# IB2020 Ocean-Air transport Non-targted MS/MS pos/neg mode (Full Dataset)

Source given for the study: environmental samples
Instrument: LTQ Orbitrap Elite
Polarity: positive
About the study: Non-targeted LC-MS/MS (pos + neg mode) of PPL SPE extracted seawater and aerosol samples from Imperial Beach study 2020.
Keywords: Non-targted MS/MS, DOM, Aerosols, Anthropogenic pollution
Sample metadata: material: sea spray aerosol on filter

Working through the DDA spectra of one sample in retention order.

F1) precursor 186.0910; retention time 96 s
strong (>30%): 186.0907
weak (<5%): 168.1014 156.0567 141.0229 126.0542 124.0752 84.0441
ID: Ion C12H12NO+, likely [M+H]+ of C12H11NO; structure open.
Ranked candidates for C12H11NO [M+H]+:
- 7,9a-dihydro-4H-pyrano[3,2-g]quinoline, C1=COC2=CC3N=CCC=C3C=C2C1 12%
- Pirfenidone, Cc1ccc(=O)n(-c2ccccc2)c1 3%
- other 85%
Fragment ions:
- 84.0441 C4H6NO+
- 156.0567 C11H8O+•
- 186.0907 C12H12NO+ (precursor)

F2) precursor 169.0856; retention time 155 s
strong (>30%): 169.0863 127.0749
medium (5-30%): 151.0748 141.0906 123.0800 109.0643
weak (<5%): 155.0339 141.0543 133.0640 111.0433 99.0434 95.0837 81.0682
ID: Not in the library, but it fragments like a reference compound (O=C1CCc2ccc(O)cc2O1) offset by +4.0313 = +H4. 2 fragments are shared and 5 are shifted. So [M+H]+ of C9H12O3. Treat the relationship as a lead only.
Fragment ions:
- 123.0800 C8H11O+
- 127.0749 C7H11O2+
- 141.0906 C8H13O2+
- 151.0748 C9H11O2+
- 169.0863 C9H13O3+ (precursor)

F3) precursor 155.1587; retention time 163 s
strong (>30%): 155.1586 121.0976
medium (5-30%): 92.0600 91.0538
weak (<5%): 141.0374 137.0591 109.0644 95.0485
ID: No annotation.

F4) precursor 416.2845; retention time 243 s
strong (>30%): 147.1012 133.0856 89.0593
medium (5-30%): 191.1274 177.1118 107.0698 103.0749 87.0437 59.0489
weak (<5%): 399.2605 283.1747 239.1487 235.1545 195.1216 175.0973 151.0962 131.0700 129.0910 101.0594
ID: Ion C18H42NO9+, likely [M+NH4]+ of C18H38O9; structure open.
Ranked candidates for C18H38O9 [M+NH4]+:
- CC(O)COC(C)COCCOCCOCCOCCOCCOCCO (in silico) 13%
- COCCOCCOCCOCCOCCOCCOCCOCCCO 5%
- COCCOCCOCCOCCOCCOCCOCCOCCOC 5%
- CC(CO)OCC(C)OCCOCCOCCOCCOCCOCCO (in silico) 3%
- other 74%
Fragment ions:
- 59.0489 C3H7O+
- 87.0437 C4H7O2+
- 89.0593 C4H9O2+
- 101.0594 C5H9O2+
- 103.0749 C5H11O2+
- 107.0698 C4H11O3+
- 133.0856 C6H13O3+
- 147.1012 C7H15O3+
- 177.1118 C8H17O4+
- 191.1274 C9H19O4+

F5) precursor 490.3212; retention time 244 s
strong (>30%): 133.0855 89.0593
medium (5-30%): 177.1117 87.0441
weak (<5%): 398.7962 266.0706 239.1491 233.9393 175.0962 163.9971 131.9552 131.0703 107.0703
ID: Ion C21H48NO11+, likely [M+NH4]+ of C21H44O11; structure open.
Ranked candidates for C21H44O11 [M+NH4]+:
- COCCOCCOCCOCCOCCOCCOCCOCCOCCOCCO 30%
- OCCOCCOCCOCCOCCCOCCOCCOCCOCCOCCO (in silico) 3%
- CC(O)COCCOCCOCCOCCOCCOCCOCCOCCOCCO 3%
- other 64%
Fragment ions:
- 87.0441 C4H7O2+
- 89.0593 C4H9O2+
- 107.0703 C4H11O3+
- 131.0703 C6H11O3+
- 133.0855 C6H13O3+
- 177.1117 C8H17O4+
- 239.1491 C10H23O6+

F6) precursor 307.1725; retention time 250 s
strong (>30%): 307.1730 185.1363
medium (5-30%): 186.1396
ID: No annotation.

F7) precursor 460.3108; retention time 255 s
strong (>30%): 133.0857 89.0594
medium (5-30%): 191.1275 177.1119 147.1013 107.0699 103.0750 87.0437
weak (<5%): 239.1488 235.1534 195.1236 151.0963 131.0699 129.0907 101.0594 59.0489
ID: Ion C20H46NO10+, likely [M+NH4]+ of C20H42O10; structure open. Likely class: Organooxygen compounds.
Ranked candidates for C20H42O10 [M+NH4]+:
- CC(O)COC(C)COCCOCCOCCOCCOCCOCCOCCO (in silico) 9%
- CC(CO)OCC(C)OCCOCCOCCOCCOCCOCCOCCO (in silico) 6%
- other 85%
Fragment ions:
- 87.0437 C4H7O2+
- 89.0594 C4H9O2+
- 103.0750 C5H11O2+
- 107.0699 C4H11O3+
- 133.0857 C6H13O3+
- 147.1013 C7H15O3+
- 177.1119 C8H17O4+
- 191.1275 C9H19O4+

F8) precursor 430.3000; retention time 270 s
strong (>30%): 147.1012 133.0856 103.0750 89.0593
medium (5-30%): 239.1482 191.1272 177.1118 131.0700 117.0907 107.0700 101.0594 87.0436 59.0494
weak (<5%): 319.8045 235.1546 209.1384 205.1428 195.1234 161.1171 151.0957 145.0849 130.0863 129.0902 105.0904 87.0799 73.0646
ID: Ion C19H44NO9+, likely [M+NH4]+ of C19H40O9; structure open. Likely class: Organooxygen compounds.
Fragment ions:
- 59.0494 C3H7O+
- 87.0436 C4H7O2+
- 89.0593 C4H9O2+
- 101.0594 C5H9O2+
- 103.0750 C5H11O2+
- 107.0700 C4H11O3+
- 117.0907 C6H13O2+
- 131.0700 C6H11O3+
- 133.0856 C6H13O3+
- 147.1012 C7H15O3+
- 151.0957 C6H15O4+
- 161.1171 C8H17O3+
- 177.1118 C8H17O4+
- 191.1272 C9H19O4+
- 205.1428 C10H21O4+
- 239.1482 C10H23O6+

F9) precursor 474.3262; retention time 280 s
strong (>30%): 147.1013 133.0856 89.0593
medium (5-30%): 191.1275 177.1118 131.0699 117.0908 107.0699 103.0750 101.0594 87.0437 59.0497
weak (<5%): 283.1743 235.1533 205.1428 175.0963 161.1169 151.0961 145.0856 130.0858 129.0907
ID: Ion C21H48NO10+, likely [M+NH4]+ of C21H44O10; structure open. Likely class: Organooxygen compounds.
Ranked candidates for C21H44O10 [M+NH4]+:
- CCOCCOCCOCCOCCOCCOCCOCCOCCOCCOC 12%
- other 88%
Fragment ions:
- 59.0497 C3H7O+
- 87.0437 C4H7O2+
- 89.0593 C4H9O2+
- 101.0594 C5H9O2+
- 103.0750 C5H11O2+
- 107.0699 C4H11O3+
- 117.0908 C6H13O2+
- 131.0699 C6H11O3+
- 133.0856 C6H13O3+
- 147.1013 C7H15O3+
- 177.1118 C8H17O4+
- 191.1275 C9H19O4+
- 283.1743 C12H27O7+

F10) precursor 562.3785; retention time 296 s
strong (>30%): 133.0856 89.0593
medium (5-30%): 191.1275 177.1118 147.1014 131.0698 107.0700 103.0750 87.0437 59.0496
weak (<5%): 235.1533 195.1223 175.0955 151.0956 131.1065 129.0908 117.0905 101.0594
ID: Ion C25H56NO12+, likely [M+NH4]+ of C25H52O12; structure open.
Ranked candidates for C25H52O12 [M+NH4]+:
- CC(C)OCCOCCOCCOCCOCCOCCOCCOCCOCCOCCOCCO 6%
- CCOCCOCCOCCOCCOCCOCCOCCOCCOCCOCCOCCOC 5%
- CC(COCCOCCOCCOCCOCCO)OCC(C)OCC(C)OCCOCCOCCO (in silico) 4%
- other 85%
Fragment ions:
- 59.0496 C3H7O+
- 87.0437 C4H7O2+
- 89.0593 C4H9O2+
- 101.0594 C5H9O2+
- 103.0750 C5H11O2+
- 107.0700 C4H11O3+
- 131.0698 C6H11O3+
- 133.0856 C6H13O3+
- 147.1014 C7H15O3+
- 177.1118 C8H17O4+
- 191.1275 C9H19O4+

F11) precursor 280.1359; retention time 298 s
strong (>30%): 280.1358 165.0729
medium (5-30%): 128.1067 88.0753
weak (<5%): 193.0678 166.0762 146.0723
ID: C15H21NO2S, seen as [M+H]+; assigned to 2-Methyl-4'-(methylthio)-2-morpholinopropiophenone, CSc1ccc(C(=O)C(C)(C)N2CCOCC2)cc1. Likely class: Benzene and substituted derivatives.
Ranked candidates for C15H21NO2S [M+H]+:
- 2-Methyl-4'-(methylthio)-2-morpholinopropiophenone, CSc1ccc(C(=O)C(C)(C)N2CCOCC2)cc1 100%
- other 0%
Fragment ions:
- 88.0753 C4H10NO+ (*N1CCOCC1)
- 128.1067 C7H14NO+ (*C(C)(C)N1CCOCC1)
- 165.0729 C10H13S+
- 193.0678 C11H13OS+ (*C(C)(C)C(=O)c1ccc(SC)cc1)
- 280.1358 C15H22NO2S+ (precursor)

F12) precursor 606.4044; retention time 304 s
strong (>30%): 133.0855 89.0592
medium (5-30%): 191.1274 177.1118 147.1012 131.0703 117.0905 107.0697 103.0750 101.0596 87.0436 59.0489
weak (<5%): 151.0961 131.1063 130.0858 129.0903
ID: Ion C27H60NO13+, likely [M+NH4]+ of C27H56O13; structure open. Likely class: Organooxygen compounds.
Fragment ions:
- 59.0489 C3H7O+
- 87.0436 C4H7O2+
- 89.0592 C4H9O2+
- 101.0596 C5H9O2+
- 103.0750 C5H11O2+
- 107.0697 C4H11O3+
- 117.0905 C6H13O2+
- 129.0903 C7H13O2+
- 131.0703 C6H11O3+
- 133.0855 C6H13O3+
- 147.1012 C7H15O3+
- 177.1118 C8H17O4+
- 191.1274 C9H19O4+

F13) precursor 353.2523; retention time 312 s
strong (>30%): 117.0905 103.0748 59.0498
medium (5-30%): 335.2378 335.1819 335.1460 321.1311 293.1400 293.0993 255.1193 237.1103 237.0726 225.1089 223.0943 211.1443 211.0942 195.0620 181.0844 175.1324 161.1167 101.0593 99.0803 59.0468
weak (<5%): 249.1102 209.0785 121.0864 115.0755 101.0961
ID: Ion C17H37O7+, likely [M+H]+ of C17H36O7; structure open.
Ranked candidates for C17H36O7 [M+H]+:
- CC(O)COC(C)COC(C)COC(C)COC(C)COC(C)O 9%
- CC(O)COC(C)COC(C)COC(C)COC(C)COCCO (in silico) 3%
- other 88%
Fragment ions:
- 59.0498 C3H7O+
- 99.0803 C6H11O+
- 101.0593 C5H9O2+
- 101.0961 C6H13O+
- 103.0748 C5H11O2+
- 115.0755 C6H11O2+
- 117.0905 C6H13O2+
- 121.0864 C5H13O3+
- 161.1167 C8H17O3+
- 175.1324 C9H19O3+
- 181.0844 C10H13O3+

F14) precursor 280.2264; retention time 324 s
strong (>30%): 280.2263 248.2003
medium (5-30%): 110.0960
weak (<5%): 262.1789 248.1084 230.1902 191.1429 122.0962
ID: Ion C17H30NO2+, likely [M+H]+ of C17H29NO2; structure open.
Fragment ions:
- 110.0960 C7H12N+
- 248.2003 C16H26NO+
- 280.2263 C17H30NO2+ (precursor)

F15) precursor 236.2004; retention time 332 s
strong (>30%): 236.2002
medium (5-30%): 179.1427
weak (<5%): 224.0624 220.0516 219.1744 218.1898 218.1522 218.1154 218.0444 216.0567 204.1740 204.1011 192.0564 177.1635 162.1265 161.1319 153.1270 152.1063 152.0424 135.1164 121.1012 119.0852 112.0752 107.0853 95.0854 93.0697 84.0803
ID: Ion formula C15H26NO+; adduct and structure open.
Fragment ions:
- 84.0803 C5H10N+
- 93.0697 C7H9+
- 95.0854 C7H11+
- 107.0853 C8H11+
- 112.0752 C6H10NO+
- 119.0852 C9H11+
- 121.1012 C9H13+
- 135.1164 C10H15+
- 152.1063 C9H14NO+
- 153.1270 C10H17O+
- 161.1319 C12H17+
- 162.1265 C11H16N+
- 177.1635 C13H21+
- 179.1427 C12H19O+
- 204.1740 C14H22N+
- 218.1898 C15H24N+
- 219.1744 C15H23O+
- 236.2002 C15H26NO+ (precursor)

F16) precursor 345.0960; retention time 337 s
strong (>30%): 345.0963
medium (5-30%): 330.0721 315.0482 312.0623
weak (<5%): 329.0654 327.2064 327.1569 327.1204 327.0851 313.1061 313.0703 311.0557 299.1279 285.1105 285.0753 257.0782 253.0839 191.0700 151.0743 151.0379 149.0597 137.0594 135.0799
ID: Ion C18H17O7+, likely [M+H]+ of C18H16O7; structure open.
Fragment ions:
- 135.0799 C9H11O+
- 137.0594 C8H9O2+
- 149.0597 C9H9O2+
- 151.0379 C8H7O3+
- 151.0743 C9H11O2+
- 191.0700 C11H11O3+
- 285.0753 C16H13O5+
- 312.0623 C17H12O6+•
- 313.0703 C17H13O6+
- 315.0482 C16H11O7+
- 327.0851 C18H15O6+
- 329.0654 C17H13O7+
- 330.0721 C17H14O7+•
- 345.0963 C18H17O7+ (precursor)

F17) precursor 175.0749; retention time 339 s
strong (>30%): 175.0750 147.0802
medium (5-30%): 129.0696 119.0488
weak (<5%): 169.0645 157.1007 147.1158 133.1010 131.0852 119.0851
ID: Ion formula C11H11O2+; adduct and structure open.
Fragment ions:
- 119.0488 C8H7O+
- 119.0851 C9H11+
- 129.0696 C10H9+
- 131.0852 C10H11+
- 147.0802 C10H11O+
- 175.0750 C11H11O2+ (precursor)

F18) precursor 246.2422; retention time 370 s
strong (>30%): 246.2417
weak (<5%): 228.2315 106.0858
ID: Ion formula C14H32NO2+; adduct and structure open.
Fragment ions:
- 228.2315 C14H30NO+
- 246.2417 C14H32NO2+ (precursor)

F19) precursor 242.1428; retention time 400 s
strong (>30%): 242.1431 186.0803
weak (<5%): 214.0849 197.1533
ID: C10H19N5S, seen as [M+H]+; assigned to Terbutryn, CCNc1nc(NC(C)(C)C)nc(SC)n1. Likely class: Triazines.
Ranked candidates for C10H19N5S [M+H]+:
- Terbutryn, CCNc1nc(NC(C)(C)C)nc(SC)n1 94%
- other 6%
Fragment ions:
- 186.0803 C6H12N5S+ (*Nc1nc(NCC)nc(SC)n1)
- 242.1431 C10H20N5S+ (precursor)

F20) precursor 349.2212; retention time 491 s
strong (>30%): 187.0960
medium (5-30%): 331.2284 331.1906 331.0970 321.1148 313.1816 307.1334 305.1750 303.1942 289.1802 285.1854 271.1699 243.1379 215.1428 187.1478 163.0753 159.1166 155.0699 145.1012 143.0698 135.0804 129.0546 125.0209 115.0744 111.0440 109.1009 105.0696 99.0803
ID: Ion formula C17H33O7+; adduct and structure open. This ion alone may not settle the call.
Fragment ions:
- 99.0803 C6H11O+
- 105.0696 C8H9+
- 109.1009 C8H13+
- 111.0440 C6H7O2+
- 115.0744 C6H11O2+
- 129.0546 C6H9O3+
- 135.0804 C9H11O+
- 143.0698 C7H11O3+
- 145.1012 C11H13+
- 155.0699 C8H11O3+
- 159.1166 C12H15+
- 163.0753 C10H11O2+
- 187.0960 C9H15O4+
- 187.1478 C14H19+
- 215.1428 C15H19O+

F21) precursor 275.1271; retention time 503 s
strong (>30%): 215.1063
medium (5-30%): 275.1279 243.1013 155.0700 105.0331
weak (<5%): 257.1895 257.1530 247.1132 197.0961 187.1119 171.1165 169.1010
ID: Ion formula C16H19O4+; adduct and structure open.
Fragment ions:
- 105.0331 C7H5O+
- 155.0700 C8H11O3+
- 215.1063 C14H15O2+
- 243.1013 C15H15O3+
- 275.1279 C16H19O4+ (precursor)

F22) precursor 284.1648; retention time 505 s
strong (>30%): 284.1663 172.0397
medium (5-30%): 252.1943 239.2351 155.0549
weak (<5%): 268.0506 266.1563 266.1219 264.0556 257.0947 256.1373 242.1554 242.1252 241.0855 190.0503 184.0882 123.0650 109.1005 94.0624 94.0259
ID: No confident match or formula.
